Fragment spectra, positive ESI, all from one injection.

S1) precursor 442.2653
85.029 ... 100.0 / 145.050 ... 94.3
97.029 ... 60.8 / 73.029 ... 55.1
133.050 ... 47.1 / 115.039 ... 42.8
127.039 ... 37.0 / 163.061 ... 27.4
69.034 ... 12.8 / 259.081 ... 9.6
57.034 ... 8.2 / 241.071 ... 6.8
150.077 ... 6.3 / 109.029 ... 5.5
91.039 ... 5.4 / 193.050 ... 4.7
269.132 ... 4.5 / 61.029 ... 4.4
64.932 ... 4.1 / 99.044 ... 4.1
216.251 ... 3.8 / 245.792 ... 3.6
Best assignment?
Putatively 2-octoxy-6-[[(2S,3R,4S,5R)-3,4,5-trihydroxyoxan-2-yl]oxymethyl]oxane-3,4,5-triol (C19H36O10, [M+NH4]+): CCCCCCCCOC1OC(COC2OCC(O)C(O)C2O)C(O)C(O)C1O Regioisomers cannot be ruled out by MS2. Retention time: 5.5 min.
Assigned peaks: 57.034 = C3H5O+; 61.029 = C2H5O2+; 69.034 = C4H5O+; 73.029 = C3H5O2+; 85.029 = C4H5O2+; 91.039 = C3H7O3+; 97.029 = C5H5O2+; 99.044 = C5H7O2+; 109.029 = C6H5O2+; 115.039 = C5H7O3+; 127.039 = C6H7O3+; 133.050 = C5H9O4+; 145.050 = C6H9O4+; 150.077 = C5H12NO4+; 163.061 = C6H11O5+; 193.050 = C10H9O4+; 241.071 = C11H13O6+

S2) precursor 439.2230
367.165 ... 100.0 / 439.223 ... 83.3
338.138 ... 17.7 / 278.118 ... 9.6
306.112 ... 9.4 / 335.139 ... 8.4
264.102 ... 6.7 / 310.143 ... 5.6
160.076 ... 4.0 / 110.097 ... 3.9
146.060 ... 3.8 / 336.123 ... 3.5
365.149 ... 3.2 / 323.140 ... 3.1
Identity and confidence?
Ion formula C25H31N2O5+; adduct and structure open. Retention time: 5.5 min.
Assigned peaks: 160.076 = C10H10NO+; 264.102 = C17H14NO2+; 278.118 = C18H16NO2+; 306.112 = C19H16NO3+; 335.139 = C20H19N2O3+; 338.138 = C20H20NO4+; 367.165 = C21H23N2O4+ loss of C4H8O; 439.223 = C25H31N2O5+ (precursor)

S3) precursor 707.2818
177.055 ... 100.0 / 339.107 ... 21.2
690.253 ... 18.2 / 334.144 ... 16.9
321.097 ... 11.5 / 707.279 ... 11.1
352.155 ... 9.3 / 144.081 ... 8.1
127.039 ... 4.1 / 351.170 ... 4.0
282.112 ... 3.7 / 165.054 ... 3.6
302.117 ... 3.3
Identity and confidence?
Likely formula C37H42N2O12 ([M+H]+, ion C37H43N2O12+). Class: Prenol lipids. Retention time: 5.5 min.
Assigned peaks: 127.039 = C6H7O3+; 144.081 = C10H10N+; 177.055 = C10H9O3+; 321.097 = C16H17O7+; 334.144 = C21H20NO3+; 339.107 = C16H19O8+; 351.170 = C21H23N2O3+; 352.155 = C21H22NO4+; 690.253 = C37H40NO12+ loss of NH3; 707.279 = C37H43N2O12+ (precursor)
Ranked candidates for C37H42N2O12 [M+H]+: C=CC1C(OC2OC(COC(=O)C=Cc3ccc(O)c(OC)c3)C(O)C(O)C2O)OC=C(C(=O)OC)C1CC1NCCc2c1[nH]c1ccccc21 (in silico), p=9%; C=CC1C(OC2OC(CO)C(O)C(O)C2OC(=O)C=Cc2ccc(O)c(OC)c2)OC=C(C(=O)OC)C1CC1NCCc2c1[nH]c1ccccc21 (in silico), p=5%; other, p=86%

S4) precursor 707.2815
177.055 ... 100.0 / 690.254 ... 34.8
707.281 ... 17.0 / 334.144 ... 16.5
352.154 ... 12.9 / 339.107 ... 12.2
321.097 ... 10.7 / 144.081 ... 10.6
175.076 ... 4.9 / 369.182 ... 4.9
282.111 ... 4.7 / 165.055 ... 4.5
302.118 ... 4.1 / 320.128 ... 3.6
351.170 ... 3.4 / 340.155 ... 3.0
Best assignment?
Likely formula C37H42N2O12 ([M+H]+, ion C37H43N2O12+). Class: Prenol lipids. Retention time: 5.4 min.
Assigned peaks: 144.081 = C10H10N+; 165.055 = C9H9O3+; 175.076 = C11H11O2+; 177.055 = C10H9O3+; 302.118 = C20H16NO2+; 321.097 = C16H17O7+; 334.144 = C21H20NO3+; 339.107 = C16H19O8+; 352.154 = C21H22NO4+; 369.182 = C21H25N2O4+; 690.254 = C37H40NO12+ loss of NH3; 707.281 = C37H43N2O12+ (precursor)
Ranked candidates for C37H42N2O12 [M+H]+: C=CC1C(OC2OC(COC(=O)C=Cc3ccc(O)c(OC)c3)C(O)C(O)C2O)OC=C(C(=O)OC)C1CC1NCCc2c1[nH]c1ccccc21 (in silico), p=9%; C=CC1C(OC2OC(CO)C(O)C(O)C2OC(=O)C=Cc2ccc(O)c(OC)c2)OC=C(C(=O)OC)C1CC1NCCc2c1[nH]c1ccccc21 (in silico), p=5%; other, p=86%

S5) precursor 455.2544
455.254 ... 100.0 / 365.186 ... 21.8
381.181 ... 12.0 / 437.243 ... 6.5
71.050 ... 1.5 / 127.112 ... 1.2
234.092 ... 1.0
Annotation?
Ion formula probably C26H35N2O5+. Retention time: 5.4 min.
Assigned peaks: 71.050 = C4H7O+; 127.112 = C8H15O+; 234.092 = C16H12NO+; 365.186 = C22H25N2O3+ loss of C4H10O2; 381.181 = C22H25N2O4+ loss of C4H10O; 437.243 = C26H33N2O4+ loss of H2O; 455.254 = C26H35N2O5+ (precursor)

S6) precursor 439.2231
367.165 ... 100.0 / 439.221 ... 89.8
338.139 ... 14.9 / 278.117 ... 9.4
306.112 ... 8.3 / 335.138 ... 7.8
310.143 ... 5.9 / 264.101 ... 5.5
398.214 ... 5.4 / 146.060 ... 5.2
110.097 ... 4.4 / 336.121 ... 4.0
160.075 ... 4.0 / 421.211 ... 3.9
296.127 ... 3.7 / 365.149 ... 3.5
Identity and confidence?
Ion formula C25H31N2O5+; adduct and structure open. Retention time: 5.5 min.
Assigned peaks: 110.097 = C7H12N+; 146.060 = C9H8NO+; 264.101 = C17H14NO2+; 278.117 = C18H16NO2+; 306.112 = C19H16NO3+; 310.143 = C19H20NO3+; 338.139 = C20H20NO4+; 367.165 = C21H23N2O4+ loss of C4H8O; 439.221 = C25H31N2O5+ (precursor)

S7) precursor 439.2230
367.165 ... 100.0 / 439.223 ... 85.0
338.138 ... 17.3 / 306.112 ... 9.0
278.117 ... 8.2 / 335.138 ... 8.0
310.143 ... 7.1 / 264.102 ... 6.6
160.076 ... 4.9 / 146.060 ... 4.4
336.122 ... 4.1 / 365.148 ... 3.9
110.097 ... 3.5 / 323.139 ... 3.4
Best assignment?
Ion formula C25H31N2O5+; adduct and structure open. Retention time: 5.5 min.
Assigned peaks: 146.060 = C9H8NO+; 160.076 = C10H10NO+; 264.102 = C17H14NO2+; 278.117 = C18H16NO2+; 306.112 = C19H16NO3+; 310.143 = C19H20NO3+; 336.122 = C20H18NO4+; 338.138 = C20H20NO4+; 367.165 = C21H23N2O4+ loss of C4H8O; 439.223 = C25H31N2O5+ (precursor)

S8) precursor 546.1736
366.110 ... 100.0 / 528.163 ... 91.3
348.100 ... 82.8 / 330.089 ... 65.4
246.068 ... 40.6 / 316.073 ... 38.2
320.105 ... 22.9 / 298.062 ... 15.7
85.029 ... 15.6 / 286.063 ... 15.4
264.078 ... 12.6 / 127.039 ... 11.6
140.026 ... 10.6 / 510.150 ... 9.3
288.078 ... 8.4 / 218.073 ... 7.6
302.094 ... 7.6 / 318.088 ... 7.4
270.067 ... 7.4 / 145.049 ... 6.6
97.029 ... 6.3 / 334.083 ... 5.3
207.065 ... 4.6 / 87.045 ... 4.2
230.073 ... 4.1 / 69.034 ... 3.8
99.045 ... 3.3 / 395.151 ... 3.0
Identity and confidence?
Ion formula probably C28H29NNaO9+. Another ion of the same compound would help confirm this. Retention time: 5.5 min.
Assigned peaks: 85.029 = C4H5O2+; 87.045 = C4H7O2+; 97.029 = C5H5O2+; 127.039 = C6H7O3+; 145.049 = C6H9O4+; 207.065 = C11H11O4+; 246.068 = C17H10O2+•; 264.078 = C18H11NNa+; 288.078 = C20H11NNa+; 302.094 = C21H13NNa+; 316.073 = C20H12O4+•; 320.105 = C21H15NNaO+; 330.089 = C21H14O4+•; 348.100 = C22H15NNaO2+; 366.110 = C22H17NNaO3+; 528.163 = C28H27NNaO8+ loss of H2O

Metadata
Sample origin: Phyla scaberrima
Instrument: Orbitrap Fusion
Material: leaf
Setting: botanical garden, adult live plants
Study: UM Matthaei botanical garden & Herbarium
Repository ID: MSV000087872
